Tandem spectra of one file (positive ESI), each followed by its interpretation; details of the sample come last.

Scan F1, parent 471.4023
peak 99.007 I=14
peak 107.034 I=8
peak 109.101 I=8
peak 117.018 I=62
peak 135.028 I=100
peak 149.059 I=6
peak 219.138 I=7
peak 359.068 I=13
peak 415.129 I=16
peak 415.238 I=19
Ion C28H55O5+, likely [M+H]+ of C28H54O5; structure open. (p = 0.90). Retention time: 53.6 min.
Peak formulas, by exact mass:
- 99.007: C4H3O3+
- 107.034: C3H7O4+
- 109.101: C8H13+
- 117.018: C4H5O4+
- 135.028: C4H7O5+
- 149.059: C9H9O2+
- 219.138: C14H19O2+
Chance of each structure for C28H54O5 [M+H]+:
- didodecyl 2-hydroxybutanedioate, CCCCCCCCCCCCOC(=O)CC(O)C(=O)OCCCCCCCCCCCC 0.16
- bis(2-butyloctyl) 2-hydroxybutanedioate, CCCCCCC(CCCC)COC(=O)CC(O)C(=O)OCC(CCCC)CCCCCC 0.05
- bis(10-methylundecyl) 2-hydroxybutanedioate, CC(C)CCCCCCCCCOC(=O)CC(O)C(=O)OCCCCCCCCCC(C)C 0.04
- bis(4-butyloctyl) 2-hydroxybutanedioate, CCCCC(CCCC)CCCOC(=O)CC(O)C(=O)OCCCC(CCCC)CCCC 0.04
- not listed 0.71

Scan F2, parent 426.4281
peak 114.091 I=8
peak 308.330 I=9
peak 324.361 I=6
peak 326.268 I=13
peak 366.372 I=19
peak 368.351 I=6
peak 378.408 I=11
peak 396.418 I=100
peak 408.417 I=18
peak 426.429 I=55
Ion C27H56NO2+, likely [M+H]+ of C27H55NO2; structure open. (p = 0.86). Retention time: 49.7 min.
Peak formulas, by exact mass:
- 114.091: C6H12NO+
- 308.330: C21H42N+
- 324.361: C22H46N+
- 366.372: C24H48NO+ loss of C3H8O
- 368.351: C23H46NO2+ loss of C4H10
- 378.408: C26H52N+ loss of CH4O2
- 396.418: C26H54NO+ loss of CH2O
- 408.417: C27H54NO+ loss of H2O
- 426.429: C27H56NO2+ precursor

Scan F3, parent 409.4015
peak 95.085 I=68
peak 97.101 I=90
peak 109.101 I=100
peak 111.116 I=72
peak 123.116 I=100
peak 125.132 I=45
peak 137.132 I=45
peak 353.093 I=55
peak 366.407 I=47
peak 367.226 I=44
Ion C27H53O2+, likely [M+H]+ of C27H52O2; structure open. (p = 0.91). Retention time: 50.2 min.
Peak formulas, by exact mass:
- 95.085: C7H11+
- 97.101: C7H13+
- 109.101: C8H13+
- 111.116: C8H15+
- 123.116: C9H15+
- 125.132: C9H17+
- 137.132: C10H17+

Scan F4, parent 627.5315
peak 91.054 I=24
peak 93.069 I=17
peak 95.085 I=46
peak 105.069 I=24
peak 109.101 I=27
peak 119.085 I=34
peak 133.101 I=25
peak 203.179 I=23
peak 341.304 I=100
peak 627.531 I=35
Ion C41H71O4+, likely [M+H-H2O]+ of C41H72O5; structure open. (p = 0.95). Retention time: 50.2 min.
Peak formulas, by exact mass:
- 91.054: C7H7+
- 93.069: C7H9+
- 95.085: C7H11+
- 105.069: C8H9+
- 109.101: C8H13+
- 119.085: C9H11+
- 133.101: C10H13+
- 203.179: C15H23+
- 341.304: C21H41O3+
- 627.531: C41H71O4+ precursor

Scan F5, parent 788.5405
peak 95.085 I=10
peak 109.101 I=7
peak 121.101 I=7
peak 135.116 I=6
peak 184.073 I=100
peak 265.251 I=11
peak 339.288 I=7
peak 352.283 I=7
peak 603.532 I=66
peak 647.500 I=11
Level 3: PS 36:2 | C42H78NO10P | [M+H]+. Retention time: 51.2 min.
Peak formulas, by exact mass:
- 95.085: C7H11+
- 109.101: C8H13+
- 121.101: C9H13+
- 135.116: C10H15+
- 265.251: C18H33O+
- 339.288: C21H39O3+
- 352.283: C21H38NO3+
- 603.532: C39H71O4+
- 647.500: C36H72O7P+

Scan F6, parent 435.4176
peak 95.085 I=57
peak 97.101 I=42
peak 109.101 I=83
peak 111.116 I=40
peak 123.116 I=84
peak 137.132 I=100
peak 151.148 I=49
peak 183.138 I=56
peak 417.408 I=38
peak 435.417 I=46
Composition C29H55O2+; not identified further. (p = 0.93). Retention time: 53.6 min.
Peak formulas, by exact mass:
- 95.085: C7H11+
- 97.101: C7H13+
- 109.101: C8H13+
- 111.116: C8H15+
- 123.116: C9H15+
- 137.132: C10H17+
- 151.148: C11H19+
- 183.138: C11H19O2+
- 417.408: C29H53O+ loss of H2O
- 435.417: C29H55O2+ precursor

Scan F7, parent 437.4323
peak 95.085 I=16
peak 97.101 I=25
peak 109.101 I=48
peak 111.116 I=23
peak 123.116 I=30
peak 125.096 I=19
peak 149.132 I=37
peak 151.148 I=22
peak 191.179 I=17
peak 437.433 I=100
Composition C29H57O2+; not identified further. (p = 0.96). Retention time: 52.5 min.
Peak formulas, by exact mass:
- 95.085: C7H11+
- 97.101: C7H13+
- 109.101: C8H13+
- 111.116: C8H15+
- 123.116: C9H15+
- 125.096: C8H13O+
- 149.132: C11H17+
- 151.148: C11H19+
- 191.179: C14H23+
- 437.433: C29H57O2+ precursor

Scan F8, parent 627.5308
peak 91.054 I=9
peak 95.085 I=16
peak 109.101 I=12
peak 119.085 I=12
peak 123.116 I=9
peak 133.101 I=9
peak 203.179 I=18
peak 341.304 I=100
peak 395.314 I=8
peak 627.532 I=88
Ion C41H71O4+, likely [M+H-H2O]+ of C41H72O5; structure open. Likely class: Glycerolipids. (p = 0.95). Retention time: 51.3 min.
Peak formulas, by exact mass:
- 91.054: C7H7+
- 95.085: C7H11+
- 109.101: C8H13+
- 119.085: C9H11+
- 123.116: C9H15+
- 133.101: C10H13+
- 203.179: C15H23+
- 341.304: C21H41O3+
- 395.314: C24H43O4+
- 627.532: C41H71O4+ precursor

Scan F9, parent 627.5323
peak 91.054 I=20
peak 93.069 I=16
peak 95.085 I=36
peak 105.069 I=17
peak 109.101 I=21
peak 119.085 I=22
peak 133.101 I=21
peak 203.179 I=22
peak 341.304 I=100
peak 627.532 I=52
Ion C41H71O4+, likely [M+H-H2O]+ of C41H72O5; structure open. Likely class: Glycerolipids. (p = 0.95). Retention time: 49.2 min.
Peak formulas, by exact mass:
- 91.054: C7H7+
- 93.069: C7H9+
- 95.085: C7H11+
- 105.069: C8H9+
- 109.101: C8H13+
- 119.085: C9H11+
- 133.101: C10H13+
- 203.179: C15H23+
- 341.304: C21H41O3+
- 627.532: C41H71O4+ precursor

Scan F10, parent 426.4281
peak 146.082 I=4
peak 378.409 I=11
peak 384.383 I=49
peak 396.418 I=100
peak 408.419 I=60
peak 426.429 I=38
Ion C27H56NO2+, likely [M+H]+ of C27H55NO2; structure open. (p = 0.76). Retention time: 50.7 min.
Peak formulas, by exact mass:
- 378.409: C26H52N+ loss of CH4O2
- 384.383: C24H50NO2+ loss of C3H6
- 396.418: C26H54NO+ loss of CH2O
- 408.419: C27H54NO+ loss of H2O
- 426.429: C27H56NO2+ precursor

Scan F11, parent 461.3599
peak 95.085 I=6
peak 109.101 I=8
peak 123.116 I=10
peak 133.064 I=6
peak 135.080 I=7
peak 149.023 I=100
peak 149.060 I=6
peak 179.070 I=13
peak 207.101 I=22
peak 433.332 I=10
Composition C29H49O4+; not identified further. Likely class: Benzene and substituted derivatives. (p = 0.96). Retention time: 53.4 min.
Peak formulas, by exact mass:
- 95.085: C7H11+
- 109.101: C8H13+
- 123.116: C9H15+
- 133.064: C9H9O+
- 135.080: C9H11O+
- 149.023: C8H5O3+
- 149.060: C9H9O2+
- 179.070: C10H11O3+
- 207.101: C12H15O3+
- 433.332: C27H45O4+ loss of C2H4

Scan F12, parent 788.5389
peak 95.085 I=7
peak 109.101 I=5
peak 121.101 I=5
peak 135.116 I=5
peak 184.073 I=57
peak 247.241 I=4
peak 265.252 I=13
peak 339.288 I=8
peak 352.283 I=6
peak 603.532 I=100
phosphatidylserine; PS 36:2; C42H78NO10P; [M+H]+. Retention time: 49.9 min.
Peak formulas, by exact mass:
- 95.085: C7H11+
- 109.101: C8H13+
- 121.101: C9H13+
- 135.116: C10H15+
- 247.241: C18H31+
- 265.252: C18H33O+
- 339.288: C21H39O3+
- 352.283: C21H38NO3+
- 603.532: C39H71O4+

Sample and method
Organism or sample type: Homo sapiens
MS platform: LTQ Orbitrap Velos
Time: 48 h
Method: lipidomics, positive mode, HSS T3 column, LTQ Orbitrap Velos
Treatment: mock infection
Extract: MPLEx chloroform phase (lipids)
Material: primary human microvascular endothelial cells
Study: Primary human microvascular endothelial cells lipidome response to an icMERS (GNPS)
